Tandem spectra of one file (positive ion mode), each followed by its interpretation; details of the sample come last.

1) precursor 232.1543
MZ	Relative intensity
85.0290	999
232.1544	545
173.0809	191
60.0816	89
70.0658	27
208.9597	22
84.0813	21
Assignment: [M]+ of CAR 4:0, C11H22NO4; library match, given at the level the spectrum supports. Compound class: acylcarnitine. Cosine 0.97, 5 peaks. Elutes at 0.8 min.
Annotated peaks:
60.0816 C3H10N+
85.0290 C4H5O2+
173.0809 C8H13O4+
232.1544 C11H22NO4+ (precursor)

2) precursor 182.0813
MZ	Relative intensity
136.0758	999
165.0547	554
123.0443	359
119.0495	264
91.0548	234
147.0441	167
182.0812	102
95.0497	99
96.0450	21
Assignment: Putatively Tyrosine (C9H11NO3, [M+H]+): NC(Cc1ccc(O)cc1)C(=O)O. Compound class: Organic acids and derivatives > Carboxylic acids and derivatives. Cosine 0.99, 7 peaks. Elutes at 0.3 min.
Annotated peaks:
91.0548 C7H7+
95.0497 C6H7O+
119.0495 C8H7O+
123.0443 C7H7O2+
136.0758 C8H10NO+
147.0441 C9H7O2+
165.0547 C9H9O3+
182.0812 C9H12NO3+ (precursor)

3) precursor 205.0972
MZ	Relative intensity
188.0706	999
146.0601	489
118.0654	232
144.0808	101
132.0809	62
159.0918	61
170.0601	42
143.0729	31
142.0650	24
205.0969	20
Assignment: Putatively Tryptophan (C11H12N2O2, [M+H]+): NC(Cc1c[nH]c2ccccc12)C(=O)O The isomer O=C(O)CNCc1c[nH]c2ccccc12 fits about as well. (Indoles and derivatives). Elutes at 1.1 min.
Annotated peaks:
118.0654 C8H8N+
132.0809 C9H10N+
142.0650 C10H8N+
144.0808 C10H10N+
146.0601 C9H8NO+
159.0918 C10H11N2+
170.0601 C11H8NO+
188.0706 C11H10NO2+
205.0969 C11H13N2O2+ (precursor)

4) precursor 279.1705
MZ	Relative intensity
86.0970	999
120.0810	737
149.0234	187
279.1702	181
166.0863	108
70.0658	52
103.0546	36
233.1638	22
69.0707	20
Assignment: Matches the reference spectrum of H-Leu-Phe-OH. Formula C15H22N2O3, ion [M+H]+, structure CC(C)CC(N)C(=O)NC(Cc1ccccc1)C(=O)O. A positional isomer or stereoisomer could give the same spectrum. (Carboxylic acids and derivatives). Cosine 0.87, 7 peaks. Elutes at 2.1 min.
Annotated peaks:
69.0707 C5H9+
70.0658 C4H8N+
86.0970 C5H12N+
120.0810 C8H10N+
149.0234 C8H5O3+
166.0863 C9H12NO2+
279.1702 C15H23N2O3+ (precursor)

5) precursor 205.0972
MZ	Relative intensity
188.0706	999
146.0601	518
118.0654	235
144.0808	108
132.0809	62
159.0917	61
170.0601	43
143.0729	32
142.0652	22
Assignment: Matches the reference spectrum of Tryptophan. Formula C11H12N2O2, ion [M+H]+, structure c12ccccc1c(CC(N)C(=O)O)c[nH]2. Alternative with the same formula: O=C(O)CNCc1c[nH]c2ccccc12. Compound class: Organoheterocyclic compounds / Indoles and derivatives. Elutes at 1.0 min.
Annotated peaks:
118.0654 C8H8N+
132.0809 C9H10N+
142.0652 C10H8N+
144.0808 C10H10N+
146.0601 C9H8NO+
159.0917 C10H11N2+
170.0601 C11H8NO+
188.0706 C11H10NO2+

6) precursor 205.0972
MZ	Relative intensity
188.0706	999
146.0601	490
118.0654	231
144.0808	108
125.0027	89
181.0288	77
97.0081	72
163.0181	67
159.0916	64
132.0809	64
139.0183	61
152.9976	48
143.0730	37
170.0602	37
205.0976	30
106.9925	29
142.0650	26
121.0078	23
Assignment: [M+H]+, C11H12N2O2, NC(Cc1c[nH]c2ccccc12)C(=O)O, Tryptophan [level 2] Could also be O=C(O)CNCc1c[nH]c2ccccc12. Compound class: Organoheterocyclic compounds > Indoles and derivatives. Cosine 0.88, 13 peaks. Elutes at 1.2 min.
Annotated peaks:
118.0654 C8H8N+
132.0809 C9H10N+
142.0650 C10H8N+
144.0808 C10H10N+
146.0601 C9H8NO+
159.0916 C10H11N2+
170.0602 C11H8NO+
188.0706 C11H10NO2+
205.0976 C11H13N2O2+ (precursor)

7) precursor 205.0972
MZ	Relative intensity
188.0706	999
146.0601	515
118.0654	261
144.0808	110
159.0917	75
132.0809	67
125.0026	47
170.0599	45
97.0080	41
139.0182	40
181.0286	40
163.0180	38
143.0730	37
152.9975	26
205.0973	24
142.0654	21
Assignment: Tryptophan, C11H12N2O2, [M+H]+, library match (level 2). SMILES NC(Cc1c[nH]c2ccccc12)C(=O)O Could also be O=C(O)CNCc1c[nH]c2ccccc12. Compound class: Indoles and derivatives. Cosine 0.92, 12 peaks. Elutes at 0.9 min.
Annotated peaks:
118.0654 C8H8N+
132.0809 C9H10N+
142.0654 C10H8N+
144.0808 C10H10N+
146.0601 C9H8NO+
159.0917 C10H11N2+
170.0599 C11H8NO+
188.0706 C11H10NO2+
205.0973 C11H13N2O2+ (precursor)

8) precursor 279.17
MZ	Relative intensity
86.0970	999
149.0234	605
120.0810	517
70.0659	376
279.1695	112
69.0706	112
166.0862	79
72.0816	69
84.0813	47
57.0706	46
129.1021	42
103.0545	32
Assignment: [M+H]+ of H-Leu-Phe-OH (C15H22N2O3); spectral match. CC(C)CC(N)C(=O)NC(Cc1ccccc1)C(=O)O Isomers are not excluded. Belongs to Organic acids and derivatives / Carboxylic acids and derivatives. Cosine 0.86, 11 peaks. Elutes at 2.1 min.
Annotated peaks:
69.0706 C5H9+
70.0659 C4H8N+
72.0816 C4H10N+
84.0813 C5H10N+
86.0970 C5H12N+
120.0810 C8H10N+
129.1021 C6H13N2O+
149.0234 C8H5O3+
166.0862 C9H12NO2+
279.1695 C15H23N2O3+ (precursor)

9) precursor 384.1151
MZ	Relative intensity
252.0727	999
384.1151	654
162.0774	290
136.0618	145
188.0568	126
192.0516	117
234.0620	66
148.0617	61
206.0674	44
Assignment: Level 2: S-N6-succinyladenosine | C14H17N5O8 | [M+H]+ | O=C(O)CC(Nc1ncnc2c1ncn2C1OC(CO)C(O)C1O)C(=O)O. Class: Purine nucleosides. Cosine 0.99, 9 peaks. Elutes at 1.0 min.
Annotated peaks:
136.0618 C5H6N5+ protonated adenine
188.0568 C8H6N5O+
206.0674 C8H8N5O2+
252.0727 C9H10N5O4+
384.1151 C14H18N5O8+ (precursor)

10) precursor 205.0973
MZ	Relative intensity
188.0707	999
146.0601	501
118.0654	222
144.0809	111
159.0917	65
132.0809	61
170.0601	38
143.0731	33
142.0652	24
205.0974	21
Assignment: [M+H]+ of Tryptophan (C11H12N2O2); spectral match. O=C(O)C(N)Cc1c[nH]c2ccccc12 Could also be O=C(O)CNCc1c[nH]c2ccccc12. Class: Indoles and derivatives. Elutes at 1.0 min.
Annotated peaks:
118.0654 C8H8N+
132.0809 C9H10N+
142.0652 C10H8N+
144.0809 C10H10N+
146.0601 C9H8NO+
159.0917 C10H11N2+
170.0601 C11H8NO+
188.0707 C11H10NO2+
205.0974 C11H13N2O2+ (precursor)

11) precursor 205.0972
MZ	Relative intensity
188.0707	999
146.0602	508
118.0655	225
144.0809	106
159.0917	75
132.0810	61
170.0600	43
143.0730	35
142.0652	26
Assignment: C11H12N2O2, seen as [M+H]+. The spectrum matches Tryptophan, NC(Cc1c[nH]c2ccccc12)C(=O)O (MSI level 2). Alternative with the same formula: O=C(O)CNCc1c[nH]c2ccccc12. Compound class: Organoheterocyclic compounds / Indoles and derivatives. Elutes at 1.1 min.
Annotated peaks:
118.0655 C8H8N+
132.0810 C9H10N+
142.0652 C10H8N+
144.0809 C10H10N+
146.0602 C9H8NO+
159.0917 C10H11N2+
170.0600 C11H8NO+
188.0707 C11H10NO2+

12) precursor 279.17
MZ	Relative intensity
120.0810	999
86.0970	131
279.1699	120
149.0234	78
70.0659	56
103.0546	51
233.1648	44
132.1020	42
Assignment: Putatively H-Phe-Leu-OH (C15H22N2O3, [M+H]+): C(c1ccccc1)C(N)C(=O)NC(CC(C)C)C(=O)O Could also be Phenylalanylisoleucine (CCC(C)C(NC(=O)C(N)Cc1ccccc1)C(=O)O). Class: Carboxylic acids and derivatives. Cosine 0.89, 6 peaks. Elutes at 2.0 min.
Annotated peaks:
70.0659 C4H8N+
86.0970 C5H12N+
103.0546 C8H7+
120.0810 C8H10N+
132.1020 C6H14NO2+
233.1648 C14H21N2O+
279.1699 C15H23N2O3+ (precursor)

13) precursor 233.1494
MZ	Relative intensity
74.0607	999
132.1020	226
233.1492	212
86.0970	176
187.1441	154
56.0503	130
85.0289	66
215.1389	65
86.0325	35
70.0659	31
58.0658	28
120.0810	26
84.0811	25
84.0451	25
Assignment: [M+H]+, C10H20N2O4, CC(C)CC(NC(=O)C(N)C(C)O)C(=O)O, Threonylleucine [level 2] No standard was run, so an isomer is possible. Class: Carboxylic acids and derivatives. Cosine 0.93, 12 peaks. Elutes at 0.7 min.
Annotated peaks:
56.0503 C3H6N+
58.0658 C3H8N+
70.0659 C4H8N+
74.0607 C3H8NO+
84.0451 C4H6NO+
84.0811 C5H10N+
85.0289 C4H5O2+
86.0970 C5H12N+
132.1020 C6H14NO2+
187.1441 C9H19N2O2+
215.1389 C10H19N2O3+
233.1492 C10H21N2O4+ (precursor)

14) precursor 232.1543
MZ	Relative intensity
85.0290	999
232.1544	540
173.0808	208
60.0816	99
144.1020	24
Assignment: Fragments are those of a acylcarnitine. Mass fits CAR 4:0, C11H21NO4, as [M+H]+. Elutes at 0.8 min.
Annotated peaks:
60.0816 C3H10N+
85.0290 C4H5O2+
173.0808 C8H13O4+
232.1544 C11H22NO4+ (precursor)

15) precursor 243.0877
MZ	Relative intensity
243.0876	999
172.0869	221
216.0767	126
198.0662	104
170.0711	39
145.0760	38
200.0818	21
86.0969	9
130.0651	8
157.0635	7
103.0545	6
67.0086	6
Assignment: Level 2: lumichrome | C12H10N4O2 | [M+H]+ | Cc1cc2nc3nc(O)nc(O)c3nc2cc1C. Class: Organoheterocyclic compounds / Pteridines and derivatives. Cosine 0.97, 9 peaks. Elutes at 2.4 min.
Annotated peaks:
103.0545 C8H7+
130.0651 C9H8N+
145.0760 C9H9N2+
170.0711 C10H8N3+
172.0869 C10H10N3+
198.0662 C11H8N3O+
200.0818 C11H10N3O+
216.0767 C11H10N3O2+
243.0876 C12H11N4O2+ (precursor)

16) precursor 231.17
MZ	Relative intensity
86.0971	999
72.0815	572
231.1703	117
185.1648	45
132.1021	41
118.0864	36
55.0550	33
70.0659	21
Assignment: Level 2: Leucylvaline | C11H22N2O3 | [M+H]+ | CC(C)CC(N)C(=O)NC(C(=O)O)C(C)C Could also be CCCCNCC(=O)NC(C(=O)O)C(C)C. Class: Organic acids and derivatives > Carboxylic acids and derivatives. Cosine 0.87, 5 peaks. Elutes at 1.2 min.
Annotated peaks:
55.0550 C4H7+
70.0659 C4H8N+
72.0815 C4H10N+
86.0971 C5H12N+
118.0864 C5H12NO2+
132.1021 C6H14NO2+
185.1648 C10H21N2O+
231.1703 C11H23N2O3+ (precursor)

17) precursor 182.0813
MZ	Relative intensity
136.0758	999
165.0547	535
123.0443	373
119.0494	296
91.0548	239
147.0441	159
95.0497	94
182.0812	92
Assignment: Precursor ion composition C9H12NO3+; no structure assigned. Elutes at 0.3 min.
Annotated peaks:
91.0548 C7H7+
95.0497 C6H7O+
119.0494 C8H7O+
123.0443 C7H7O2+
136.0758 C8H10NO+
147.0441 C9H7O2+
165.0547 C9H9O3+
182.0812 C9H12NO3+ (precursor)

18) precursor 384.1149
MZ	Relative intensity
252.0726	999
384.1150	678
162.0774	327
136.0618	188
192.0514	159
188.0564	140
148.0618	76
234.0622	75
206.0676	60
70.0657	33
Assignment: Putatively S-N6-succinyladenosine (C14H17N5O8, [M+H]+): O=C(O)CC(Nc1ncnc2c1ncn2C1OC(CO)C(O)C1O)C(=O)O. (Purine nucleosides). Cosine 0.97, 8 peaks. Elutes at 1.0 min.
Annotated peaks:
136.0618 C5H6N5+ protonated adenine
206.0676 C8H8N5O2+
252.0726 C9H10N5O4+
384.1150 C14H18N5O8+ (precursor)

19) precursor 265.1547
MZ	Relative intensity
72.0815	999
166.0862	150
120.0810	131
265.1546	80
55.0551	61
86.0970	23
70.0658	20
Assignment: Neutral formula C14H20N2O3 ([M+H]+); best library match Valylphenylalanine, SMILES CC(C)C(N)C(=O)NC(Cc1ccccc1)C(=O)O. Belongs to Organic acids and derivatives / Carboxylic acids and derivatives. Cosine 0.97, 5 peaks. Elutes at 1.7 min.
Annotated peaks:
55.0551 C4H7+
72.0815 C4H10N+ valine immonium
120.0810 C8H10N+ phenylalanine immonium
166.0862 C9H12NO2+
265.1546 C14H21N2O3+ (precursor)

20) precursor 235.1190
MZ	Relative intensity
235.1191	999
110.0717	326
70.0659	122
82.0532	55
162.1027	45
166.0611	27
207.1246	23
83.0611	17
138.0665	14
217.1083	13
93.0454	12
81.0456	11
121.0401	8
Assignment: [M+H]+ of Cyclo(his-pro) (C11H14N4O2); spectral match. c1(CC2NC(=O)C3CCCN3C2=O)cnc[nH]1. Compound class: Carboxylic acids and derivatives. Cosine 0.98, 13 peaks. Elutes at 0.3 min.
Annotated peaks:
70.0659 C4H8N+
81.0456 C4H5N2+
83.0611 C4H7N2+
93.0454 C5H5N2+
110.0717 C5H8N3+
121.0401 C6H5N2O+
138.0665 C6H8N3O+
162.1027 C9H12N3+
166.0611 C7H8N3O2+
207.1246 C10H15N4O+
217.1083 C11H13N4O+
235.1191 C11H15N4O2+ (precursor)

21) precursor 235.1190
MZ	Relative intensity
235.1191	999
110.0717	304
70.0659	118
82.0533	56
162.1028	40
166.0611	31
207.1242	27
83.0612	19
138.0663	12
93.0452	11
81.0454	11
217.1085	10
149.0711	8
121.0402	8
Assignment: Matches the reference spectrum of Cyclo(his-pro). Formula C11H14N4O2, ion [M+H]+, structure O=C1NC(Cc2cnc[nH]2)C(=O)N2CCCC12. Compound class: Organic acids and derivatives / Carboxylic acids and derivatives. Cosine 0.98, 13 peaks. Elutes at 0.3 min.
Annotated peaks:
70.0659 C4H8N+
81.0454 C4H5N2+
83.0612 C4H7N2+
93.0452 C5H5N2+
110.0717 C5H8N3+
121.0402 C6H5N2O+
138.0663 C6H8N3O+
149.0711 C8H9N2O+
162.1028 C9H12N3+
166.0611 C7H8N3O2+
207.1242 C10H15N4O+
217.1085 C11H13N4O+
235.1191 C11H15N4O2+ (precursor)

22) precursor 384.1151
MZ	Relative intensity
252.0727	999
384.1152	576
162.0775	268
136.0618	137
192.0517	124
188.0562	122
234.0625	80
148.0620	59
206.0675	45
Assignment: [M+H]+, C14H17N5O8, O=C(O)CC(Nc1ncnc2c1ncn2C1OC(CO)C(O)C1O)C(=O)O, S-N6-succinyladenosine [level 2]. (Nucleosides, nucleotides, and analogues / Purine nucleosides). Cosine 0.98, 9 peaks. Elutes at 1.1 min.
Annotated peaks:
136.0618 C5H6N5+ protonated adenine
148.0620 C6H6N5+
162.0775 C7H8N5+
206.0675 C8H8N5O2+
234.0625 C9H8N5O3+
252.0727 C9H10N5O4+
384.1152 C14H18N5O8+ (precursor)

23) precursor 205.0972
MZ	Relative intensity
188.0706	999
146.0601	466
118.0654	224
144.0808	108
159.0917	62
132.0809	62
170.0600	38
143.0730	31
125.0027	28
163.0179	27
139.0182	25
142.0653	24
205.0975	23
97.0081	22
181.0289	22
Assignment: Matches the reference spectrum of Tryptophan. Formula C11H12N2O2, ion [M+H]+, structure c12ccccc1[nH]cc2CC(N)C(=O)O. Could also be O=C(O)CNCc1c[nH]c2ccccc12. (Organoheterocyclic compounds / Indoles and derivatives). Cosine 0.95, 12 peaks. Elutes at 1.1 min.
Annotated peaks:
118.0654 C8H8N+
132.0809 C9H10N+
142.0653 C10H8N+
144.0808 C10H10N+
146.0601 C9H8NO+
159.0917 C10H11N2+
170.0600 C11H8NO+
188.0706 C11H10NO2+
205.0975 C11H13N2O2+ (precursor)

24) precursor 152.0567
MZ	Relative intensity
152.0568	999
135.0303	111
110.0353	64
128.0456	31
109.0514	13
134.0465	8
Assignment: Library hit: guanine; C5H5N5O; [M+H]+; Nc1nc(=O)c2[nH]cnc2[nH]1. Belongs to Organoheterocyclic compounds > Imidazopyrimidines. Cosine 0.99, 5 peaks. Elutes at 0.4 min.
Annotated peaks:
109.0514 C4H5N4+
110.0353 C4H4N3O+
134.0465 C5H4N5+
135.0303 C5H3N4O+
152.0568 C5H6N5O+ (precursor)

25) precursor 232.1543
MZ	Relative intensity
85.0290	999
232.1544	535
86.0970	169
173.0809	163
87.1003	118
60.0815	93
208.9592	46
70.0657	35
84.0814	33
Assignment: CAR 4:0, C11H22NO4, [M]+ (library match). Belongs to acylcarnitine. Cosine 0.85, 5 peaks. Elutes at 0.9 min.
Annotated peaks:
60.0815 C3H10N+
85.0290 C4H5O2+
173.0809 C8H13O4+
232.1544 C11H22NO4+ (precursor)

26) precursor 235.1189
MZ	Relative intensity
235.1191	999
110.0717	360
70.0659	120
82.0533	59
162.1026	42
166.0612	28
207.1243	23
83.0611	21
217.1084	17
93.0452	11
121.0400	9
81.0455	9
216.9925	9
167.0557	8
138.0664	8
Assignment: C11H14N4O2, seen as [M+H]+. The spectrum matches Cyclo(his-pro), O=C1NC(Cc2cnc[nH]2)C(=O)N2CCCC12 (MSI level 2). Belongs to Organic acids and derivatives > Carboxylic acids and derivatives. Elutes at 0.3 min.
Annotated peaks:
70.0659 C4H8N+
81.0455 C4H5N2+
83.0611 C4H7N2+
93.0452 C5H5N2+
110.0717 C5H8N3+
121.0400 C6H5N2O+
138.0664 C6H8N3O+
162.1026 C9H12N3+
166.0612 C7H8N3O2+
207.1243 C10H15N4O+
217.1084 C11H13N4O+
235.1191 C11H15N4O2+ (precursor)

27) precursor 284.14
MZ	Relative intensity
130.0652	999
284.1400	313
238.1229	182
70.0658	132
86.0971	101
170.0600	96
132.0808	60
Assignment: Formula C16H17N3O2, ion [M+H]+. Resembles cyclo(L-Trp-L-Pro) (O=C1NC(Cc2c[nH]c3ccccc23)C(=O)N2CCCC12) but not peak for peak; possibly an isomer. (Carboxylic acids and derivatives). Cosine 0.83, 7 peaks. Elutes at 2.3 min.
Annotated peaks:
70.0658 C4H8N+
130.0652 C9H8N+
132.0808 C9H10N+
170.0600 C11H8NO+
284.1400 C16H18N3O2+ (precursor)

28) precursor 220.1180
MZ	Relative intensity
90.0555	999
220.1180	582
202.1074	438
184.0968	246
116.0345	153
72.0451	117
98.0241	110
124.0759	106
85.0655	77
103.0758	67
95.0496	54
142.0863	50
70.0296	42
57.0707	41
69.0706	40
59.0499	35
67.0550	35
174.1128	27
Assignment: Level 2: pantothenic acid | C9H17NO5 | [M+H]+ | CC(C)(CO)C(O)C(=O)NCCC(=O)O. Belongs to Organic oxygen compounds > Organooxygen compounds. Elutes at 0.8 min.
Annotated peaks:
57.0707 C4H9+
59.0499 C3H7O+
67.0550 C5H7+
69.0706 C5H9+
70.0296 C3H4NO+
72.0451 C3H6NO+
85.0655 C5H9O+
90.0555 C3H8NO2+
95.0496 C6H7O+
98.0241 C4H4NO2+
103.0758 C5H11O2+
116.0345 C4H6NO3+
124.0759 C7H10NO+
142.0863 C7H12NO2+
174.1128 C8H16NO3+
184.0968 C9H14NO3+
202.1074 C9H16NO4+
220.1180 C9H18NO5+ (precursor)

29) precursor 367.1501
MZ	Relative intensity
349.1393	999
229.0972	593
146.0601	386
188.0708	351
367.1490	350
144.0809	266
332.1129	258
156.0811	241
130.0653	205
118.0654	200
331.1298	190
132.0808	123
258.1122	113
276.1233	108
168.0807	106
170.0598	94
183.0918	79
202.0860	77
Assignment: C17H23N2O7+ fits the precursor and fragments; [M+H]+ of C17H22N2O7. Structure not assigned. Elutes at 1.1 min.
Annotated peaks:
118.0654 C8H8N+
130.0653 C9H8N+
132.0808 C9H10N+
144.0809 C10H10N+
146.0601 C9H8NO+
156.0811 C11H10N+
168.0807 C12H10N+
170.0598 C11H8NO+
183.0918 C12H11N2+
188.0708 C11H10NO2+
202.0860 C12H12NO2+
229.0972 C13H13N2O2+
258.1122 C15H16NO3+
276.1233 C15H18NO4+
331.1298 C17H19N2O5+
332.1129 C17H18NO6+
349.1393 C17H21N2O6+
367.1490 C17H23N2O7+ (precursor)

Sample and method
Mass spectrometer: Q Exactive Plus
Study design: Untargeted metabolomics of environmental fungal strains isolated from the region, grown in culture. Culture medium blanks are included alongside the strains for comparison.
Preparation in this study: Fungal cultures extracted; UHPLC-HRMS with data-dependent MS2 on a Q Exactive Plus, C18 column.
Run type: medium control
Method: UHPLC-HRMS ddMS2 C18 Q Exactive Plus
Project: environmental fungi dataset 01
